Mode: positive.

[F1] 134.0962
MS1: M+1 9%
134.0968	100 = C9H12N+ precursor
119.0735	15 = C8H9N+•
118.0654	24 = C8H8N+ loss of CH4
106.0654	13 = C7H8N+ loss of C2H4
93.0578	10 = C6H7N+•
91.0544	7 = C7H7+ loss of C2H5N
80.0497	27 = C5H6N+ loss of C4H6
79.0546	9 = C6H7+ loss of C3H5N
65.0391	6 = C5H5+ loss of C4H7N
55.0547	6 = C4H7+ loss of C5H5N
51.9635	4
Result: The ion is C9H12N+. Possibly formed in the source. RT = 1.5 min Collision energy 53.

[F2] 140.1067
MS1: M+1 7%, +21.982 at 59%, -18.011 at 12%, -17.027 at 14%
140.1075	100 = C8H14NO+ precursor
122.0969	41 = C8H12N+ loss of H2O
90.0671	8
84.0446	31 = C4H6NO+ loss of C4H8
83.0492	21 = C5H7O+ loss of C3H7N
65.0765	6
58.0657	9 = C3H8N+ loss of C5H6O
55.0546	9 = C4H7+ loss of C4H7NO
54.0166	7
Result: The ion is C8H14NO+. RT = 1.5 min Collision energy 53.

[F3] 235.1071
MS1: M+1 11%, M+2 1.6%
181.0803	8
120.0448	100 = C7H6NO+ loss of C5H9NO2
118.0771	6
95.0496	6 = C6H7O+ loss of C6H8N2O2
93.0703	6 = C7H9+ loss of C5H6N2O3
92.0497	67 = C6H6N+ loss of C6H9NO3
91.9491	7
91.0546	47 = C7H7+ loss of C5H8N2O3
76.0396	6 = C2H6NO2+ loss of C10H9NO
70.0656	12 = C4H8N+ loss of C8H7NO3
67.0545	6 = C5H7+ loss of C7H8N2O3
65.0390	60 = C5H5+ loss of C7H10N2O3
Result: Best ion formula, uncertain: C12H15N2O3+. RT = 1.5 min Collision energy 53.

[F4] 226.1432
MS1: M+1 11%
226.1443	100 = C12H20NO3+ precursor
180.1387	31 = C11H18NO+ loss of CH2O2
152.1440	20 = C10H18N+ loss of C2H2O3
138.0920	12 = C8H12NO+ loss of C4H8O2
127.0129	9
124.0762	60 = C7H10NO+ loss of C5H10O2
112.0763	17 = C6H10NO+ loss of C6H10O2
111.0683	26
110.0605	67 = C6H8NO+ loss of C6H12O2
96.0812	12 = C6H10N+ loss of C6H10O3
96.0449	8 = C5H6NO+ loss of C7H14O2
95.0495	15 = C6H7O+ loss of C6H13NO2
94.0654	9 = C6H8N+ loss of C6H12O3
91.9516	9
84.0810	15 = C5H10N+ loss of C7H10O3
82.0653	13 = C5H8N+ loss of C7H12O3
80.0498	9 = C5H6N+ loss of C7H14O3
79.0545	10 = C6H7+ loss of C6H13NO3
69.0702	17 = C5H9+ loss of C7H11NO3
67.0546	21 = C5H7+ loss of C7H13NO3
57.0703	10 = C4H9+ loss of C8H11NO3
55.0547	18 = C4H7+ loss of C8H13NO3
Result: Ion C12H20NO3+, likely [M+H]+ of C12H19NO3; structure open. Likely class: Carboxylic acids and derivatives. RT = 1.5 min Collision energy 53.
Candidates for C12H19NO3 [M+H]+, with the chance of each: C=CC12CCC(=O)N1C(C(C)(C)C)OC2O 0.10; none of these 0.90

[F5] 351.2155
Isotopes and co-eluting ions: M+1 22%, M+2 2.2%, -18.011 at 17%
351.2181	37 = C20H31O5+ precursor
333.2092	12
167.0714	16 = C9H11O3+ loss of C11H20O2
128.0629	12 = C10H8+•
121.0656	20 = C8H9O+
115.0548	12 = C9H7+
107.0497	52 = C7H7O+
105.0455	14
103.0545	23 = C8H7+
95.0495	78 = C6H7O+
91.9500	20
91.0548	54 = C7H7+
83.0495	15 = C5H7O+
81.0702	21 = C6H9+
81.0337	61 = C5H5O+
79.0544	70 = C6H7+
71.0857	25 = C5H11+
67.0546	32 = C5H7+
65.0390	17 = C5H5+
55.0547	45 = C4H7+
55.0184	18 = C3H3O+
53.0391	100 = C4H5+
Result: The ion is C20H31O5+. RT = 1.5 min Collision energy 53.

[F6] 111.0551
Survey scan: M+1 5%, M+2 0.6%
111.0557	84 = C5H7N2O+ precursor
93.0451	100 = C5H5N2+ loss of H2O
69.0450	87 = C3H5N2+ loss of C2H2O
66.0342	9 = C4H4N+ loss of CH3NO
Result: Ion C5H7N2O+, likely [M+H]+ of C5H6N2O; structure open. Likely class: Organooxygen compounds. RT = 1.6 min Collision energy 53.
Candidates for C5H6N2O [M+H]+, with the chance of each: 1-(1H-imidazol-5-yl)ethanone, CC(=O)c1cnc[nH]1 0.16; 1-(1H-pyrazol-5-yl)ethanone, CC(=O)c1ccn[nH]1 0.13; 1-(2H-imidazol-2-yl)ethanone, CC(=O)C1N=CC=N1 0.06; none of these 0.65

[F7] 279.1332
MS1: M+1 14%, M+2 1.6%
279.1344	27 = C14H19N2O4+ precursor
237.1239	25 = C12H17N2O3+ loss of C2H2O
175.1234	43 = C11H15N2+ loss of C3H4O4
148.1124	70 = C10H14N+ loss of C4H5NO4
146.0966	29 = C10H12N+ loss of C4H7NO4
134.0970	25 = C9H12N+ loss of C5H7NO4
132.0814	22 = C9H10N+ loss of C5H9NO4
122.0603	41 = C7H8NO+ loss of C7H11NO3
120.0810	35 = C8H10N+ loss of C6H9NO4
110.0602	19 = C6H8NO+ loss of C8H11NO3
96.0447	18 = C5H6NO+ loss of C9H13NO3
94.0655	75 = C6H8N+ loss of C8H11NO4
84.0810	99 = C5H10N+ loss of C9H9NO4
82.0654	100 = C5H8N+ loss of C9H11NO4
80.0497	47 = C5H6N+ loss of C9H13NO4
74.0239	19 = C2H4NO2+
67.0546	81 = C5H7+
67.0420	18
65.0389	26 = C5H5+
56.0500	22 = C3H6N+
55.0547	29 = C4H7+
53.0391	25 = C4H5+
Result: The ion is C14H19N2O4+. Another ion of the same compound would help confirm this. RT = 1.6 min Collision energy 53.

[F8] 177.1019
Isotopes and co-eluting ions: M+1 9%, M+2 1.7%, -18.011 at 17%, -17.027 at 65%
177.1028	69 = C10H13N2O+ precursor
159.0916	6
154.0505	22
132.0811	5
130.0656	5
118.0655	5 = C8H8N+ loss of C2H5NO
117.0579	7
115.0546	4
108.0445	4
98.0604	18 = C5H8NO+ loss of C5H5N
93.0576	3
92.0496	11
91.0545	3 = C7H7+ loss of C3H6N2O
80.0497	100 = C5H6N+ loss of C5H7NO
70.0654	13 = C4H8N+ loss of C6H5NO
53.0391	7 = C4H5+ loss of C6H8N2O
Result: C10H12N2O, [M+H]+: cotinine or an isomer (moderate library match). CN1C(=O)CCC1c1cccnc1 Alternative with the same formula: N-Formylnornicotine (O=CN1CCCC1c1cccnc1). Compound class: Organoheterocyclic compounds / Pyridines and derivatives. RT = 1.6 min Collision energy 53.

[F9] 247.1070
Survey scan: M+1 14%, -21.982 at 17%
224.0275	12
205.0983	16
201.1031	24
188.0714	61 = C11H10NO2+ (piece *C(Cc1c[nH]c2ccccc12)C(=O)O)
170.0613	25 = C11H8NO+ loss of C2H7NO2
159.0926	80 = C10H11N2+ tryptophan immonium
146.0605	52 = C9H8NO+ loss of C4H7NO2
144.0807	17 = C10H10N+ loss of C3H5NO3
143.0732	36 = C10H9N+•
142.0657	38 = C10H8N+ loss of C3H7NO3
132.0816	64 = C9H10N+ (piece *Cc1c[nH]c2ccccc12)
130.0656	94 = C9H8N+ indolylmethyl (quinolinium)
118.0653	95 = C8H8N+ (piece *c1c[nH]c2ccccc12)
117.0576	71 = C8H7N+•
115.0545	100 = C9H7+ loss of C4H8N2O3
103.0548	14 = C8H7+ loss of C5H8N2O3
91.9513	17
91.0547	42 = C7H7+ loss of C6H8N2O3
61.9475	11
Result: C13H14N2O3, seen as [M+H]+. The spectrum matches N-Acetyltryptophan, CC(=O)NC(Cc1c[nH]c2ccccc12)C(=O)O (MSI level 2). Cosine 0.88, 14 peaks. RT = 1.6 min Collision energy 53.

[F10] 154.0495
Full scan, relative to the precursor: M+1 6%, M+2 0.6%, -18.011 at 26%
154.0504	100 = C7H8NO3+ precursor
109.0482	5
108.0448	10 = C6H6NO+ loss of CH2O2
96.0447	2 = C5H6NO+ loss of C2H2O2
96.0163	1
95.0130	5 = C5H3O2+ loss of C2H5NO
93.0532	17
92.0498	39 = C6H6N+ loss of CH2O3
84.0447	3 = C4H6NO+ loss of C3H2O2
81.0531	3
80.0497	8 = C5H6N+ loss of C2H2O3
68.0498	2 = C4H6N+ loss of C3H2O3
68.0216	1
67.0182	2 = C4H3O+ loss of C3H5NO2
54.0423	3
53.0391	10 = C4H5+ loss of C3H3NO3
53.0026	1
Result: Ion C7H8NO3+, likely [M+H]+ of C7H7NO3; structure open. Likely class: Pyridines and derivatives. RT = 1.7 min Collision energy 53.
Candidates for C7H7NO3 [M+H]+, with the chance of each: 1-methyl-4-oxopyridine-3-carboxylic acid, Cn1ccc(=O)c(C(=O)O)c1 0.24; 4-Hydroxy-6-methylnicotinic acid, Cc1cc(=O)c(C(=O)O)c[nH]1 0.06; none of these 0.70

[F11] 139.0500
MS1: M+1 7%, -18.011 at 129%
121.0400	100 = C6H5N2O+ loss of H2O
93.0451	78 = C5H5N2+ loss of CH2O2
66.0342	23 = C4H4N+ loss of C2H3NO2
Result: Ion C6H7N2O2+, likely [M+H]+ of C6H6N2O2; structure open. RT = 1.8 min Collision energy 53.
Candidates for C6H6N2O2 [M+H]+, with the chance of each: Urocanic acid, O=C(O)C=Cc1cnc[nH]1 0.35; 2-aminonicotinic acid, Nc1ncccc1C(=O)O 0.09; none of these 0.56

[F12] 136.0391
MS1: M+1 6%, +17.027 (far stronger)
136.0397	7 = C7H6NO2+ precursor
108.0446	34 = C6H6NO+ loss of CO
95.0131	8 = C5H3O2+ loss of C2H3N
92.0497	100 = C6H6N+ loss of CO2
84.0447	12
80.0497	17 = C5H6N+ loss of C2O2
79.0177	3
67.0182	7 = C4H3O+ loss of C3H3NO
53.0391	30 = C4H5+ loss of C3HNO2
53.0027	12 = C3HO+ loss of C4H5NO
Result: The ion is C7H6NO2+. RT = 1.8 min Collision energy 53.

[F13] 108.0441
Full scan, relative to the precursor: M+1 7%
108.0447	100 = C6H6NO+ precursor
102.1073	2
96.0450	2
80.0497	18 = C5H6N+ loss of CO
75.9213	1
73.8992	2
67.0182	5 = C4H3O+ loss of C2H3N
65.0266	1
53.0391	20 = C4H5+ loss of C2HNO
53.0027	2 = C3HO+ loss of C3H5N
Result: The ion is C6H6NO+. Possibly formed in the source. RT = 1.8 min Collision energy 53.

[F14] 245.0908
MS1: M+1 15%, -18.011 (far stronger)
237.7997	3
201.9492	4
170.0605	68 = C11H8NO+ loss of C2H5NO2
144.1519	3
142.0660	7 = C10H8N+ loss of C3H5NO3
115.0546	100 = C9H7+ loss of C4H6N2O3
Result: Ion C13H13N2O3+, likely [M+H]+ of C13H12N2O3; structure open. RT = 2.1 min Collision energy 53.
Candidates for C13H12N2O3 [M+H]+, with the chance of each: 2-[3-(1H-indol-2-yl)prop-2-enoylamino]acetic acid, O=C(O)CNC(=O)C=Cc1cc2ccccc2[nH]1 0.21; Indolyl-3-acryloylglycine, O=C(O)CNC(=O)C=Cc1c[nH]c2ccccc12 0.18; none of these 0.61

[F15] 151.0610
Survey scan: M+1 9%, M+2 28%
151.0619	100 = C6H7N4O+ precursor
128.0458	3
116.0624	33
115.0546	37
112.0506	2 = C4H6N3O+ loss of C2HN
110.0352	37 = C4H4N3O+ loss of C2H3N
95.0157	2
94.0403	15 = C4H4N3+ loss of C2H3NO
91.9516	3
89.0388	2
82.0402	17 = C3H4N3+ loss of C3H3NO
72.9372	2
67.0294	6 = C3H3N2+ loss of C3H4N2O
55.0296	18 = C2H3N2+ loss of C4H4N2O
Result: The ion is C6H7N4O+. RT = 2.1 min Collision energy 53.

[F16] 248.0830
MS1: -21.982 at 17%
207.0577	59 = C12H12ClO+ loss of C2H3N
189.0471	6 = C12H10Cl+ loss of C2H5NO
163.0314	12 = C10H8Cl+ loss of C4H7NO
154.0782	9
153.0703	17 = C12H9+ loss of C2H6ClNO
152.0625	10 = C12H8+•
139.0063	10
138.9950	19 = C7H4ClO+ loss of C7H11N
137.0159	6 = C8H6Cl+ loss of C6H9NO
129.0703	13 = C10H9+ loss of C4H6ClNO
129.0104	6 = C6H6ClO+ loss of C8H9N
128.0624	32 = C10H8+•
125.0157	100 = C7H6Cl+ loss of C7H9NO
116.0623	10
115.0545	14 = C9H7+ loss of C5H8ClNO
98.9999	9 = C5H4Cl+ loss of C9H11NO
95.0494	10 = C6H7O+ loss of C8H8ClN
90.0467	5
89.0389	18 = C7H5+ loss of C7H10ClNO
75.0231	6
67.0545	13 = C5H7+ loss of C9H8ClNO
65.0389	6 = C5H5+ loss of C9H10ClNO
Result: The ion is C14H15ClNO+. Another ion of the same compound would help confirm this. RT = 2.2 min Collision energy 53.

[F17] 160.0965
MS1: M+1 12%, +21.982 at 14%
160.0973	29 = C7H14NO3+ precursor
98.0968	100 = C6H12N+ loss of CH2O3
86.8884	5
86.8707	5
70.0653	11 = C4H8N+ loss of C3H6O3
Result: The ion is C7H14NO3+. RT = 2.4 min Collision energy 53.

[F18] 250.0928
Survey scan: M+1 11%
250.0938	18 = C10H12N5O3+ precursor
246.9573	5
209.0542	23 = C7H7N5O3+•
153.0707	7
140.9919	7
137.0461	11 = C5H5N4O+ loss of C5H7NO2
136.0623	100 = C5H6N5+ loss of C5H6O3
129.0694	4
128.0624	12
127.0128	31
119.0352	26 = C5H3N4+ loss of C5H9NO3
116.0622	6
100.9970	6
95.0490	4 = C6H7O+ loss of C4H5N5O2
94.0403	8 = C4H4N3+ loss of C6H8N2O3
89.0389	7 = C7H5+ loss of C3H7N5O3
67.0185	6 = C4H3O+ loss of C6H9N5O2
Result: Ion C10H12N5O3+, likely [M+H]+ of C10H11N5O3; structure open. Likely class: Imidazopyrimidines. RT = 2.4 min Collision energy 53.
Candidates for C10H11N5O3 [M+H]+, with the chance of each: Nc1ncnc2c1ncn2C1C=C(O)C(CO)O1 (in silico) 0.13; Nc1ncnc2c1ncn2C1OC(CO)C=C1O 0.11; Nc1ncnc2c1ncn2C1OC(CO)C2OC21 0.07; none of these 0.69

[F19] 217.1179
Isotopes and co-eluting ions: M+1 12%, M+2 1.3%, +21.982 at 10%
186.8657	5
160.1006	5
112.0760	100 = C6H10NO+ loss of C3H7NO3
84.0810	94 = C5H10N+ loss of C4H7NO4
84.0446	10 = C4H6NO+ loss of C5H11NO3
74.1082	4
67.0546	7 = C5H7+ loss of C4H10N2O4
56.0499	43 = C3H6N+ loss of C6H11NO4
55.0546	4 = C4H7+ loss of C5H10N2O4
50.9608	4
Result: Ion C9H17N2O4+, likely [M+H]+ of C9H16N2O4; structure open. Likely class: Carboxylic acids and derivatives. RT = 2.4 min Collision energy 53.
Candidates for C9H16N2O4 [M+H]+, with the chance of each: 2-acetamido-6-formamidohexanoic acid, CC(=O)NC(CCCCNC=O)C(=O)O (in silico) 0.15; 2,5-Bis(acetylamino)pentanoic acid, CC(=O)NCCCC(NC(C)=O)C(=O)O 0.03; 6-acetamido-2-formamidohexanoic acid, CC(=O)NCCCCC(NC=O)C(=O)O 0.03; none of these 0.79

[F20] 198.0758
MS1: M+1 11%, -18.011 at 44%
198.0769	64 = C9H12NO4+ precursor
166.0500	37 = C8H8NO3+ loss of CH4O
152.0711	100 = C8H10NO2+ loss of CH2O2
148.0394	33 = C8H6NO2+ loss of CH6O2
110.9474	36
106.0655	69 = C7H8N+ loss of C2H4O4
91.0544	29 = C7H7+ loss of C2H5NO4
81.0700	26 = C6H9+ loss of C3H3NO4
79.0545	99 = C6H7+ loss of C3H5NO4
Result: The ion is C9H12NO4+. RT = 2.4 min Collision energy 53.
Candidates for C9H11NO4 [M+H]+, with the chance of each: NC1C2CC3C1OC(=O)C3C2C(=O)O 0.10; 2-(4-hydroxy-3,5-dimethyl-6-oxo-1H-pyridin-2-yl)acetic acid, Cc1c(O)nc(CC(=O)O)c(C)c1O 0.08; 3-aminotricyclo[2.2.1.02,6]heptane-1,3-dicarboxylic acid, NC1(C(=O)O)C2CC3C1C3(C(=O)O)C2 0.07; CC=C1C=C(C(=O)O)NC(C(=O)O)C1 (in silico) 0.07; 8,9-dihydroxy-4-azatricyclo[5.2.1.02,6]decane-3,5-dione, O=C1NC(=O)C2C3CC(C(O)C3O)C12 (in silico) 0.03; none of these 0.65

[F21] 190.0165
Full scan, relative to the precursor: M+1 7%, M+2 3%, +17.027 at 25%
178.8608	20
110.0604	100 = C6H8NO+ loss of SO3
109.0526	62 = C6H7NO+•
92.0499	34 = C6H6N+ loss of H2O4S
91.9498	22
80.0497	29 = C5H6N+ loss of CH2O4S
65.0390	67 = C5H5+ loss of CH3NO4S
Result: Ion C6H8NO4S+, likely [M+H]+ of C6H7NO4S; structure open. Likely class: Organic sulfuric acids and derivatives. RT = 2.5 min Collision energy 53.
Candidates for C6H7NO4S [M+H]+, with the chance of each: 2-Aminophenyl sulfate, Nc1ccccc1OS(=O)(=O)O 0.16; 4-aminophenyl hydrogen sulfate, Nc1ccc(OS(=O)(=O)O)cc1 0.05; none of these 0.79

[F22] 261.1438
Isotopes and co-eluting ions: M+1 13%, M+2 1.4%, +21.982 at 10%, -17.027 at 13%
261.1462	6 = C11H21N2O5+ precursor
243.1351	3
156.1023	21 = C8H14NO2+ loss of C3H7NO3
84.0810	100 = C5H10N+ loss of C6H11NO5
56.0500	12 = C3H6N+
Result: Ion C11H21N2O5+, likely [M+H]+ of C11H20N2O5; structure open. RT = 2.5 min Collision energy 53.
Candidates for C11H20N2O5 [M+H]+, with the chance of each: CC(=O)NC(CCCCNC(=O)C(C)O)C(=O)O (in silico) 0.13; none of these 0.87

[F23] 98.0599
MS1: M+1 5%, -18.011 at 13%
98.0603	100 = C5H8NO+ precursor
70.0652	7 = C4H8N+ loss of CO
66.9536	5
57.0339	5 = C3H5O+ loss of C2H3N
55.0182	4 = C3H3O+ loss of C2H5N
Result: The ion is C5H8NO+. RT = 2.6 min Collision energy 53.

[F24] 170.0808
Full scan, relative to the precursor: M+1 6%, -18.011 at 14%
170.0815	54 = C8H12NO3+ precursor
142.0871	15 = C7H12NO2+ loss of CO
124.0760	100 = C7H10NO+ loss of CH2O2
119.1213	13
110.0605	20 = C6H8NO+ loss of C2H4O2
96.0811	34 = C6H10N+ loss of C2H2O3
94.0657	14 = C6H8N+ loss of C2H4O3
81.0577	22
55.0547	40 = C4H7+ loss of C4H5NO3
Result: The ion is C8H12NO3+. RT = 2.6 min Collision energy 53.

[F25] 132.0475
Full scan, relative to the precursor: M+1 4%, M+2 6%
90.0374	100 = C3H8NS+ loss of C2H2O
86.0968	12
75.0140	15
74.0061	22 = C2H4NS+ loss of C3H6O
73.0109	6 = C3H5S+ loss of C2H5NO
64.8930	4
61.0111	9 = C2H5S+ loss of C3H5NO
51.9773	4
Result: The ion is C5H10NOS+. RT = 2.7 min Collision energy 53.

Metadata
Species: Rattus norvegicus
Instrument: Thermo Q Exactive Orbitrap
Sample: time: 3 weeks treatment; dose: 15 mg/kg/day; material: serum; health: control (group housed); treatment: fluoxetine; group: Control
Dataset: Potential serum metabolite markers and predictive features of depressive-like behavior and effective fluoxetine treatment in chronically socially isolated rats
